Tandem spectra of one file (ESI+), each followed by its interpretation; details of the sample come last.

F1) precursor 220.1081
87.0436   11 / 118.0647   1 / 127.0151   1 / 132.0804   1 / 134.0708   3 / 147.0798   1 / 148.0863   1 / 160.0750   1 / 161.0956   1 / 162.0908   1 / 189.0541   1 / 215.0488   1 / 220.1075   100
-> Likely formula C11H13N3O2 ([M+H]+, ion C11H14N3O2+). RT 349 s.
Peak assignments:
- 220.1075 C11H14N3O2+ (precursor)
- 162.0908 C10H12NO+
- 160.0750 C10H10NO+
- 148.0863 C8H10N3+
- 147.0798 C10H11O+
- 134.0708 C7H8N3+
- 132.0804 C9H10N+
- 118.0647 C8H8N+
- 87.0436 C4H7O2+

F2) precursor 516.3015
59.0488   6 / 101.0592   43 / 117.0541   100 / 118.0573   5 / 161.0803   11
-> Likely formula C22H42O12 ([M+NH4]+, ion C22H46NO12+). Class: Carboxylic acids and derivatives. RT 338 s.
Peak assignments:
- 161.0803 C7H13O4+
- 117.0541 C5H9O3+
- 101.0592 C5H9O2+
- 59.0488 C3H7O+
Structure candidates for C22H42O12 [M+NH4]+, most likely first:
- CCOC(=O)CCOCCOCCOCCOCCOCCOCCOCCOCC(=O)OC (6%)
- COC(=O)COCCOCCOCCOCCOCCOCCOCCOCCOCC(C)=O (in silico) (5%)
- COC(=O)CCCOCCOCCOCCOCCOCCOCCOCCOCC(=O)OC (in silico) (3%)
- other (86%)

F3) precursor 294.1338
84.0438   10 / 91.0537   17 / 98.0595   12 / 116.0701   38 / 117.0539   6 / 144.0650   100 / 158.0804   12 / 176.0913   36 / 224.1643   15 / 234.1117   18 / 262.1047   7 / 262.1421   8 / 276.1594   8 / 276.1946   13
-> The ion is C15H20NO5+. Class: Carboxylic acids and derivatives. RT 343 s.
Peak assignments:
- 234.1117 C13H16NO3+
- 176.0913 C7H14NO4+
- 158.0804 C7H12NO3+
- 144.0650 C6H10NO3+
- 117.0539 C5H9O3+
- 116.0701 C5H10NO2+
- 98.0595 C5H8NO+
- 91.0537 C7H7+
- 84.0438 C4H6NO+

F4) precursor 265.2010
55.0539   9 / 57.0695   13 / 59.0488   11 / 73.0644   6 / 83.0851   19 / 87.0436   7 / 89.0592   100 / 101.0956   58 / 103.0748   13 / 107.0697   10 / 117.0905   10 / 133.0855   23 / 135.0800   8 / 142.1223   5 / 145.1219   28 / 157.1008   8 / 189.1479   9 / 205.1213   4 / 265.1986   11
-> Likely formula C13H28O5 ([M+H]+, ion C13H29O5+). RT 341 s.
Peak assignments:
- 265.1986 C13H29O5+ (precursor)
- 189.1479 C10H21O3+
- 145.1219 C8H17O2+
- 135.0800 C9H11O+
- 117.0905 C6H13O2+
- 107.0697 C4H11O3+
- 103.0748 C5H11O2+
- 101.0956 C6H13O+
- 89.0592 C4H9O2+
- 87.0436 C4H7O2+
- 83.0851 C6H11+
- 73.0644 C4H9O+
- 59.0488 C3H7O+
- 57.0695 C4H9+
- 55.0539 C4H7+
Structure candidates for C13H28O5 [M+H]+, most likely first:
- 1-[2-[2-(2-butoxyethoxy)ethoxy]ethoxy]propan-2-ol, CCCCOCCOCCOCCOCC(C)O (23%)
- 3-[2-[2-(2-butoxyethoxy)ethoxy]ethoxy]propan-1-ol, CCCCOCCOCCOCCOCCCO (in silico) (5%)
- other (72%)

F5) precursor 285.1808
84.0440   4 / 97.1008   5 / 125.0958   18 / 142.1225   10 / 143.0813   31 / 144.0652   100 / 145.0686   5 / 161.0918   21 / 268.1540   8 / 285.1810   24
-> Likely formula C14H24N2O4 ([M+H]+, ion C14H25N2O4+). RT 323 s.
Peak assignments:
- 285.1810 C14H25N2O4+ (precursor)
- 268.1540 C14H22NO4+
- 161.0918 C6H13N2O3+
- 144.0652 C6H10NO3+
- 143.0813 C6H11N2O2+
- 142.1225 C8H16NO+
- 125.0958 C8H13O+
- 97.1008 C7H13+
- 84.0440 C4H6NO+
Structure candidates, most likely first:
- CCCCCC=CC(=O)NC(CCC(N)=O)C(=O)OC as [M+H]+ (in silico) (15%)
- CCCCCC(O)CC(=O)NC(CCC(N)=O)C(=O)OC as [M+H-H2O]+ (in silico) (5%)
- other (80%)

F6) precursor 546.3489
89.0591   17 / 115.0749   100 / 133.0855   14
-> Likely formula C24H48O12 ([M+NH4]+, ion C24H52NO12+). RT 340 s.
Peak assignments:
- 115.0749 C6H11O2+
- 89.0591 C4H9O2+
Structure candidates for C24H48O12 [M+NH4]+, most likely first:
- CC(C)C(=O)OCCOCCOCCOCCOCCOCCOCCOCCOCCOCCO (34%)
- CCCC(=O)OCCOCCOCCOCCOCCOCCOCCOCCOCCOCCO (in silico) (9%)
- C=COCCOCCOCCOCCOCCOCCOCCOCCOCCOCCOCCO (5%)
- other (52%)

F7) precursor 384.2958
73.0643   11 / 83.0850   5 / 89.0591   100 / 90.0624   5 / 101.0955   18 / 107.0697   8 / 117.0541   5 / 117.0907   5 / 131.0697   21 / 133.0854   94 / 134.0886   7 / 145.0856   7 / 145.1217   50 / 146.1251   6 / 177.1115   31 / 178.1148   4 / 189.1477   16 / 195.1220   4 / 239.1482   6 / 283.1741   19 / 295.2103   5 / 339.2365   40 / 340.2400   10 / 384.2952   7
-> Likely formula C18H38O7 ([M+NH4]+, ion C18H42NO7+). Class: Organooxygen compounds. RT 330 s.
Peak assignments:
- 384.2952 C18H42NO7+ (precursor)
- 339.2365 C16H35O7+
- 295.2103 C14H31O6+
- 283.1741 C12H27O7+
- 239.1482 C10H23O6+
- 195.1220 C8H19O5+
- 189.1477 C10H21O3+
- 177.1115 C8H17O4+
- 145.1217 C8H17O2+
- 145.0856 C7H13O3+
- 131.0697 C6H11O3+
- 117.0907 C6H13O2+
- 117.0541 C5H9O3+
- 107.0697 C4H11O3+
- 101.0955 C6H13O+
- 89.0591 C4H9O2+
- 83.0850 C6H11+
- 73.0643 C4H9O+
Structure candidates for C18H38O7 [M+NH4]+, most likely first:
- CCCCOCCOCCOCCOCCOCCOCCOCC (18%)
- other (82%)

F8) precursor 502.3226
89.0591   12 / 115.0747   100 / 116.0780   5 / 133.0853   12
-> Likely formula C22H44O11 ([M+NH4]+, ion C22H48NO11+). RT 333 s.
Peak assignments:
- 115.0747 C6H11O2+
- 89.0591 C4H9O2+
Structure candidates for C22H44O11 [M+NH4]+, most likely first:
- CCCC(=O)OCCOCCOCCOCCOCCOCCOCCOCCOCCO (47%)
- CC(C)C(=O)OCCOCCOCCOCCOCCOCCOCCOCCOCCO (in silico) (6%)
- C=COCCOCCOCCOCCOCCOCCOCCOCCOCCOCCO (5%)
- other (42%)

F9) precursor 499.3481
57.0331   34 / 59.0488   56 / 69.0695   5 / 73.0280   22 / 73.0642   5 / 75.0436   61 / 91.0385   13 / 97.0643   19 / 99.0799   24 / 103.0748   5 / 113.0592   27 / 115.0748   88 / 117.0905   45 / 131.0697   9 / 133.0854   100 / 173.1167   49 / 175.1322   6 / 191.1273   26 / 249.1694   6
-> The ion is C24H51O10+. RT 356 s.
Peak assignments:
- 249.1694 C12H25O5+
- 191.1273 C9H19O4+
- 175.1322 C9H19O3+
- 173.1167 C9H17O3+
- 131.0697 C6H11O3+
- 117.0905 C6H13O2+
- 115.0748 C6H11O2+
- 113.0592 C6H9O2+
- 103.0748 C5H11O2+
- 99.0799 C6H11O+
- 97.0643 C6H9O+
- 91.0385 C3H7O3+
- 75.0436 C3H7O2+
- 73.0642 C4H9O+
- 73.0280 C3H5O2+
- 69.0695 C5H9+
- 59.0488 C3H7O+
- 57.0331 C3H5O+

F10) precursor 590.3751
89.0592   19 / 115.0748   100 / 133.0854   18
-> Likely formula C26H52O13 ([M+NH4]+, ion C26H56NO13+). RT 347 s.
Peak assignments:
- 115.0748 C6H11O2+
- 89.0592 C4H9O2+
Structure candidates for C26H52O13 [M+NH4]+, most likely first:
- CCCC(=O)OCCOCCOCCOCCOCCOCCOCCOCCOCCOCCOCCO (34%)
- C=COCCOCCOCCOCCOCCOCCOCCOCCOCCOCCOCCOCCO (9%)
- CC(C)C(=O)OCCOCCOCCOCCOCCOCCOCCOCCOCCOCCOCCO (in silico) (4%)
- other (53%)

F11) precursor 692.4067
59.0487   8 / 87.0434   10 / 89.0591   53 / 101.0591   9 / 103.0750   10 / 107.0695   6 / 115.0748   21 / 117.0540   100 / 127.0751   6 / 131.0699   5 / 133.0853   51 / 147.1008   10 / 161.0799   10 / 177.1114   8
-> Likely formula C30H58O16 ([M+NH4]+, ion C30H62NO16+). RT 329 s.
Peak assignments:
- 177.1114 C8H17O4+
- 161.0799 C7H13O4+
- 147.1008 C7H15O3+
- 131.0699 C6H11O3+
- 127.0751 C7H11O2+
- 117.0540 C5H9O3+
- 115.0748 C6H11O2+
- 107.0695 C4H11O3+
- 103.0750 C5H11O2+
- 101.0591 C5H9O2+
- 89.0591 C4H9O2+
- 87.0434 C4H7O2+
- 59.0487 C3H7O+
Structure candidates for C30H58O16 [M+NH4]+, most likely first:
- CCOC(=O)CCOCCOCCOCCOCCOCCOCCOCCOCCOCCOCCOCCOCC(=O)OC (30%)
- COC(=O)CCOCCOCCOCCOCCOCCOCCOCCOCCOCCOCCOCCOCCC(=O)OC (7%)
- CCOC(=O)CCOCCOCCOCCOCCOCCOCCOCCOCCOCCOCCOCCOCCC(=O)O (5%)
- COC(=O)COCCOCCOCCOCCOCCOCCOCCOCCOCCOCCOCCOCCOCC1CO1 (in silico) (5%)
- other (53%)

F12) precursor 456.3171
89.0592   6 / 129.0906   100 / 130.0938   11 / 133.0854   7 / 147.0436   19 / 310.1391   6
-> Likely formula C21H42O9 ([M+NH4]+, ion C21H46NO9+). RT 361 s.
Peak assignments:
- 147.0436 C9H7O2+
- 129.0906 C7H13O2+
- 89.0592 C4H9O2+
Structure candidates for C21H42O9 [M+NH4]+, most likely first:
- CCOCCOCCOCCOCCOCCOCCOCCOC(=O)C(C)CC (7%)
- CCCCC(=O)OCCOCCOCCOCCOCCOCCOCCOCC (in silico) (5%)
- other (88%)

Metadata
Source given for the study: environmental samples
Acquired on: LTQ Orbitrap Elite
Sample metadata: setting: river water (Tijuana River); site: Tijuana River; material: seawater or river water; latitude and longitude as deposited: 32.55 N, 117.08 W; method: LC-MS/MS positive mode, LTQ Orbitrap Elite; extract: PPL solid-phase extraction
Data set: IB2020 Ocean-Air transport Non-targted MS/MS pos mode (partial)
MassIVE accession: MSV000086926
